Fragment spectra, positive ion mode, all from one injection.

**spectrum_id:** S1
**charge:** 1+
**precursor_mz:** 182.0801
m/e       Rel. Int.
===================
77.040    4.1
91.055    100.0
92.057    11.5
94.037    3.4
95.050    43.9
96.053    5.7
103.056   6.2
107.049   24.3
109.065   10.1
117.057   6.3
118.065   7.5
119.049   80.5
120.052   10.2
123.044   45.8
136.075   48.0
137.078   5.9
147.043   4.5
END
Level 2: Tyrosine | C9H11NO3 | [M+H]+ | OC(=O)C(N)Cc1ccc(O)cc1. It comes off at 0.4 min.
Peak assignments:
  147.043 C9H7O2+
  136.075 C8H10NO+ tyrosine immonium
  123.044 C7H7O2+
  119.049 C8H7O+
  109.065 C7H9O+
  107.049 C7H7O+ hydroxybenzyl
  95.050 C6H7O+

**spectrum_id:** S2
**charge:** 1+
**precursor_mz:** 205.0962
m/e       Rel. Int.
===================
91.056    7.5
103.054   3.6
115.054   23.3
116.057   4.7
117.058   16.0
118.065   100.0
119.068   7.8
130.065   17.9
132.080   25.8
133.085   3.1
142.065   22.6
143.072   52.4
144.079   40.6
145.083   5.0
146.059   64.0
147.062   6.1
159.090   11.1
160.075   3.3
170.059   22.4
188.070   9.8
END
Neutral formula C11H12N2O2 ([M+H]+); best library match Tryptophan, SMILES NC(Cc1c[nH]c2ccccc12)C(=O)O. It comes off at 0.8 min.
Peak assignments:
  188.070 C11H10NO2+
  170.059 C11H8NO+
  159.090 C10H11N2+ tryptophan immonium
  146.059 C9H8NO+
  144.079 C10H10N+
  143.072 C10H9N+•
  142.065 C10H8N+
  132.080 C9H10N+
  130.065 C9H8N+ indolylmethyl (quinolinium)
  118.065 C8H8N+
  117.058 C8H7N+•
  115.054 C9H7+

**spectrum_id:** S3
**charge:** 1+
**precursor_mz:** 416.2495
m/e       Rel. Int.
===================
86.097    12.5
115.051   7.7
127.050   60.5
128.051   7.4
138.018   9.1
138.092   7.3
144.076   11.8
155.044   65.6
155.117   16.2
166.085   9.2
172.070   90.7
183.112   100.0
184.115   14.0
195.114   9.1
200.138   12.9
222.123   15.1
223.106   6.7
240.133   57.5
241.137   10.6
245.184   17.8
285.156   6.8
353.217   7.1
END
C18H34N5O6+; most likely C18H33N5O6 as [M+H]+. No structure assigned. It comes off at 3.0 min.
Peak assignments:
  353.217 C17H29N4O4+
  285.156 C12H21N4O4+
  240.133 C11H18N3O3+
  222.123 C11H16N3O2+
  200.138 C9H18N3O2+
  183.112 C9H15N2O2+
  172.070 C6H10N3O3+
  166.085 C9H12NO2+
  155.117 C8H15N2O+
  155.044 C6H7N2O3+
  144.076 C5H10N3O2+
  138.018 C6H4NO3+
  127.050 C5H7N2O2+
  86.097 C5H12N+

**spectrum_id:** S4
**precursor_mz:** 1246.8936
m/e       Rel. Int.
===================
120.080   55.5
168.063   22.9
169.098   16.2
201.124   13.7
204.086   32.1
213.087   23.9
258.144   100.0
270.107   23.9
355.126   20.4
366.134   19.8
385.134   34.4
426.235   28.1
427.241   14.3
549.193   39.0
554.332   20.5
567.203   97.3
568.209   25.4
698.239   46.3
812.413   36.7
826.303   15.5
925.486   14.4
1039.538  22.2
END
Not annotated. It comes off at 5.1 min.

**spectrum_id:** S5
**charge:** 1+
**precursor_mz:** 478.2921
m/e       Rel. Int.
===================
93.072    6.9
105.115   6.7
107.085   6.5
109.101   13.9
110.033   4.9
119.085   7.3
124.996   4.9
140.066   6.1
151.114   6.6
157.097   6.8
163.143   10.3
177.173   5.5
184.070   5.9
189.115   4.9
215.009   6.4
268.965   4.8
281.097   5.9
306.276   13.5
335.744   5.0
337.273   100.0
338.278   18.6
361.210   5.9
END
Composition C23H45NO7P+; not identified further. Class: Glycerophospholipids. It comes off at 6.2 min.
Peak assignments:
  337.273 C21H37O3+
  215.009 C8H8O5P+
  119.085 C9H11+
  109.101 C8H13+
  107.085 C8H11+

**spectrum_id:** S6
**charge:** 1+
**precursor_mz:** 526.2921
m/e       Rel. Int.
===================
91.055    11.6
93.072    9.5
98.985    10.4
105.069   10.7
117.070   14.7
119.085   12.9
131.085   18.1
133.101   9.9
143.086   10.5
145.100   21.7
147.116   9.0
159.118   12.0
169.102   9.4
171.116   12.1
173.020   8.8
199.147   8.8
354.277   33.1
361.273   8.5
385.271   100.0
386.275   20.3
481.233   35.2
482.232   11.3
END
Composition C27H45NO7P+; not identified further. It comes off at 6.3 min.
Peak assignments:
  481.233 C25H38O7P+
  385.271 C25H37O3+
  361.273 C23H37O3+
  199.147 C15H19+
  173.020 C3H10O6P+
  171.116 C13H15+
  147.116 C11H15+
  133.101 C10H13+
  131.085 C10H11+
  119.085 C9H11+
  117.070 C9H9+
  105.069 C8H9+
  98.985 H4O4P+

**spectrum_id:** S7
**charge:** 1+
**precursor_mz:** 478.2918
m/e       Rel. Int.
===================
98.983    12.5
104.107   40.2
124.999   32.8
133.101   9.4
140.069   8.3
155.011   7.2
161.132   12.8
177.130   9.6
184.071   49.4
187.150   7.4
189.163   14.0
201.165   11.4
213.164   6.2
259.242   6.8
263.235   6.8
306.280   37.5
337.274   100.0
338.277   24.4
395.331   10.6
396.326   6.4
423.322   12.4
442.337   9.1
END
Composition C23H45NO7P+; not identified further. It comes off at 6.3 min.
Peak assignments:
  337.274 C21H37O3+
  306.280 C20H36NO+
  263.235 C18H31O+
  259.242 C19H31+
  189.163 C14H21+
  161.132 C12H17+
  133.101 C10H13+
  124.999 C2H6O4P+
  104.107 C5H14NO+

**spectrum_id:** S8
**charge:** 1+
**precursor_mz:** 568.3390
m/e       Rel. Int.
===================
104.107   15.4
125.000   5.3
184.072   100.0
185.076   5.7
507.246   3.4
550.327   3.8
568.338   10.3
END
lysophosphatidylcholine; LPC 22:6; C30H50NO7P; [M+H]+. It comes off at 6.3 min.
Peak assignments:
  568.338 C30H51NO7P+ precursor
  184.072 C5H15NO4P+
  125.000 C2H6O4P+
  104.107 C5H14NO+

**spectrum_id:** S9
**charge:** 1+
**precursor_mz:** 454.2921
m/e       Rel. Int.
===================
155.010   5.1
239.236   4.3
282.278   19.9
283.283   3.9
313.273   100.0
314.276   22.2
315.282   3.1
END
Lipid: LPE 16:0 (C21H44NO7P, [M+H]+). It comes off at 6.5 min.
Peak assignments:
  313.273 C19H37O3+
  282.278 C18H36NO+
  239.236 C16H31O+
  155.010 C3H8O5P+

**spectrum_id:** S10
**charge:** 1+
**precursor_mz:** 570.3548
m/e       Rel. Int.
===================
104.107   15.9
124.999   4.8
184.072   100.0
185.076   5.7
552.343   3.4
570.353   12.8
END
Fragments are those of a lysophosphatidylcholine. Mass fits LPC 22:5, C30H52NO7P, as [M+H]+. The chain is known only by its carbons and double bonds. It comes off at 6.5 min.
Peak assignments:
  570.353 C30H53NO7P+ precursor
  184.072 C5H15NO4P+
  124.999 C2H6O4P+
  104.107 C5H14NO+

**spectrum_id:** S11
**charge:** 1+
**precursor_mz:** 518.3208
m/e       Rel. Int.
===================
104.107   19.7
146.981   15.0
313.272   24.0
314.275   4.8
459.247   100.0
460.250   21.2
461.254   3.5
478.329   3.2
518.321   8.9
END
Tentative: LPC 16:0 (C24H50NO7P, [M+Na]+). It comes off at 6.5 min.
Peak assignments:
  518.321 C24H50NNaO7P+ precursor
  459.247 C21H41NaO7P+
  313.272 C19H37O3+
  146.981 C2H5NaO4P+
  104.107 C5H14NO+

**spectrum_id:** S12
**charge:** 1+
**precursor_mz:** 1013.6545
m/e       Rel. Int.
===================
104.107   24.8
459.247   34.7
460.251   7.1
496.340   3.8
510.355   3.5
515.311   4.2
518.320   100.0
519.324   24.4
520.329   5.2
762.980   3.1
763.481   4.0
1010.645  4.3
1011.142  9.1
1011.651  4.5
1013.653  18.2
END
Composition C48H100N2NaO14P2+; not identified further. It comes off at 6.5 min.
Peak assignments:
  104.107 C5H14NO+

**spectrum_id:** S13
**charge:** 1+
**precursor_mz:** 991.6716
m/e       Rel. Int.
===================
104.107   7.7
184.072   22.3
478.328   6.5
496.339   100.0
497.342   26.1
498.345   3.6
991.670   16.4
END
Composition C48H101N2O14P2+; not identified further. Class: Glycerophospholipids. It comes off at 6.6 min.
Peak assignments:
  991.670 C48H101N2O14P2+ precursor
  184.072 C5H15NO4P+
  104.107 C5H14NO+

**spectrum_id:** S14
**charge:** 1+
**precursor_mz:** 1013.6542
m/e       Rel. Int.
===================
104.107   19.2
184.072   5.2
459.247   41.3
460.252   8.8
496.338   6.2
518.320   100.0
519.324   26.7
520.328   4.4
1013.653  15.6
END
Composition C48H100N2NaO14P2+; not identified further. It comes off at 6.6 min.
Peak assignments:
  1013.653 C48H100N2NaO14P2+ precursor
  104.107 C5H14NO+

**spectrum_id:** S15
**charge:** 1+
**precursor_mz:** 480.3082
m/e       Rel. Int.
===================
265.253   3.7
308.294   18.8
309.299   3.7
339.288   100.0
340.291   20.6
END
Level 3: LPE 18:1 | C23H46NO7P | [M+H]+. It comes off at 6.6 min.
Peak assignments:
  339.288 C21H39O3+
  308.294 C20H38NO+

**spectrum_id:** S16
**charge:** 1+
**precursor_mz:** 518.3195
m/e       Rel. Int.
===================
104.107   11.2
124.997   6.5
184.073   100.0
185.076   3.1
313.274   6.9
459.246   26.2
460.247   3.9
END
Composition C24H50NNaO7P+; not identified further. It comes off at 6.6 min.
Peak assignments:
  459.246 C21H41NaO7P+
  313.274 C19H37O3+
  104.107 C5H14NO+

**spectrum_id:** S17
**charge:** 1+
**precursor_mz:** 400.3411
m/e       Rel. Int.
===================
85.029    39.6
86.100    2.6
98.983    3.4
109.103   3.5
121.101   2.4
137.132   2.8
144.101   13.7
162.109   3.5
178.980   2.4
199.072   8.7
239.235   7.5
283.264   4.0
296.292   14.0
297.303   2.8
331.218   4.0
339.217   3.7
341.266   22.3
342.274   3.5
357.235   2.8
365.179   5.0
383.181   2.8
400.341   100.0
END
Fragments are those of a acylcarnitine. Mass fits CAR 16:0, C23H45NO4, as [M+H]+. It comes off at 6.7 min.
Peak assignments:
  400.341 C23H46NO4+ precursor
  341.266 C20H37O4+
  283.264 C18H35O2+
  239.235 C16H31O+
  144.101 C7H14NO2+
  137.132 C10H17+
  121.101 C9H13+
  85.029 C4H5O2+

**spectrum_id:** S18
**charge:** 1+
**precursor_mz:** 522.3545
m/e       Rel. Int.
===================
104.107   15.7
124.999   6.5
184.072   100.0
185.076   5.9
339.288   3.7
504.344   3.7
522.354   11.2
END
Fragments are those of a lysophosphatidylcholine. Mass fits LPC 18:1, C26H52NO7P, as [M+H]+. It comes off at 6.7 min.
Peak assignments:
  522.354 C26H53NO7P+ precursor
  184.072 C5H15NO4P+
  124.999 C2H6O4P+
  104.107 C5H14NO+

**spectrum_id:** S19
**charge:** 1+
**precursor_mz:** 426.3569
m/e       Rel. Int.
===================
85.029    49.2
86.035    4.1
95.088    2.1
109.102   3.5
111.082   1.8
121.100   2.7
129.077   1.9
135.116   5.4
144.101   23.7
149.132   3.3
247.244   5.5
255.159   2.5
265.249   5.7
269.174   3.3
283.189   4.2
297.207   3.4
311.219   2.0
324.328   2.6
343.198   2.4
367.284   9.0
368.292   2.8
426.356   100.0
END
Fragments are those of a acylcarnitine. Mass fits CAR 18:1, C25H47NO4, as [M+H]+. It comes off at 6.8 min.
Peak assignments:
  426.356 C25H48NO4+ precursor
  367.284 C22H39O4+
  283.189 C16H27O4+
  269.174 C15H25O4+
  255.159 C14H23O4+
  149.132 C11H17+
  144.101 C7H14NO2+
  135.116 C10H15+
  121.100 C9H13+

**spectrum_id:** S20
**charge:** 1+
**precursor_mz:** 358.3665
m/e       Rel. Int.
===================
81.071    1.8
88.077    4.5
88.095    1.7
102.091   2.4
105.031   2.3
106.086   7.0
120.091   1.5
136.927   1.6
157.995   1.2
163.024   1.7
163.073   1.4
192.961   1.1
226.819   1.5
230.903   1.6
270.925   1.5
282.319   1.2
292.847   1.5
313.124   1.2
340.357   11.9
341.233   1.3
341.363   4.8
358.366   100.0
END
Composition C22H48NO2+; not identified further. It comes off at 7.0 min.
Peak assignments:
  358.366 C22H48NO2+ precursor
  340.357 C22H46NO+
  106.086 C4H12NO2+
  102.091 C5H12NO+

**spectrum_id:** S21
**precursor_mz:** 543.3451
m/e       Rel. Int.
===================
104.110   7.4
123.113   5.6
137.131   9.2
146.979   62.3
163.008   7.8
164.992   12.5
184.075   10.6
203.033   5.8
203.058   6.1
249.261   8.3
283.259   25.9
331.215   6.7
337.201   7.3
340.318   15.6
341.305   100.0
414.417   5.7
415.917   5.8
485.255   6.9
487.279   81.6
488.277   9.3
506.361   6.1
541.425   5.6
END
Unknown. It comes off at 7.1 min.

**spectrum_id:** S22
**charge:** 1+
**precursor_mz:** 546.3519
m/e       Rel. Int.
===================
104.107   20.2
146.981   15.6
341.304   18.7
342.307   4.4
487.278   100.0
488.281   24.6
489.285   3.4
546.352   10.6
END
[M+Na]+ of LPC 18:0, C26H54NO7P; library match, given at the level the spectrum supports. It comes off at 7.2 min.
Peak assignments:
  546.352 C26H54NNaO7P+ precursor
  487.278 C23H45NaO7P+
  341.304 C21H41O3+
  146.981 C2H5NaO4P+
  104.107 C5H14NO+

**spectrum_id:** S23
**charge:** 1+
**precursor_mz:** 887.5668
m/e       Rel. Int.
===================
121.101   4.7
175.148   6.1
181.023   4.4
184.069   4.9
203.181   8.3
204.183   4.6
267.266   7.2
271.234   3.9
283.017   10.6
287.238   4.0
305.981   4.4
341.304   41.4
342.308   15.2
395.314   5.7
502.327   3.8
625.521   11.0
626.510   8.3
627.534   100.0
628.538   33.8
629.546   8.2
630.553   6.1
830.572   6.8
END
C47H84O13P+; most likely C47H83O13P as [M+H]+. No structure assigned. Class: Glycerophospholipids. It comes off at 7.3 min.
Peak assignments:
  629.546 C41H73O4+
  627.534 C41H71O4+
  395.314 C24H43O4+
  341.304 C21H41O3+
  267.266 C18H35O+
  175.148 C13H19+
  121.101 C9H13+

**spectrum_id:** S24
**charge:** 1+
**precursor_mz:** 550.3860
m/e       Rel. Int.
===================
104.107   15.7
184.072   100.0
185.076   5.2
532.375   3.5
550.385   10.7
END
LPC 20:1, C28H56NO7P, [M+H]+; lysophosphatidylcholine by its class-specific fragments. Double-bond position and branching are not determined. It comes off at 7.3 min.
Peak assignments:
  550.385 C28H57NO7P+ precursor
  184.072 C5H15NO4P+
  104.107 C5H14NO+

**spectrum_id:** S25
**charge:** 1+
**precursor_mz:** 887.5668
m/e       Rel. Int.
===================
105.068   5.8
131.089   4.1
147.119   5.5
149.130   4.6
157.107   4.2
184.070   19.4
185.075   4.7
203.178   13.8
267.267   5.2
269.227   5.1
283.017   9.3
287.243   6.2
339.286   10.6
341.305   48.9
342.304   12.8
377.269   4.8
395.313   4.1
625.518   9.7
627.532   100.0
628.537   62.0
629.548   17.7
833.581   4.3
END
C47H84O13P+; most likely C47H83O13P as [M+H]+. No structure assigned. It comes off at 7.4 min.
Peak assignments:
  629.548 C41H73O4+
  628.537 C41H72O4+•
  627.532 C41H71O4+
  395.313 C24H43O4+
  377.269 C23H37O4+
  341.305 C21H41O3+
  269.227 C20H29+
  267.267 C18H35O+

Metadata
Sample origin: Mus musculus
MS platform: impact
Study design: Mouse caecum tissue extracts were profiled by untargeted LC-MS/MS to study metabolites linked to intestinal FXR agonism and colon cancer. Runs include healthy caecum samples, colorectal cancer samples, solvent blanks, wash runs and standard mixes.
Extract: methanol-water (1:1)
Health: colorectal cancer
Method: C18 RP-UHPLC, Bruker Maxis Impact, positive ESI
Material: caecum tissue
Dataset: SEED Grants - Intestinal FXR agonism protects against colon cancer via secondary metabolites communication
Tags: SEED Grants, Mouse, GNPS, Metabolomics
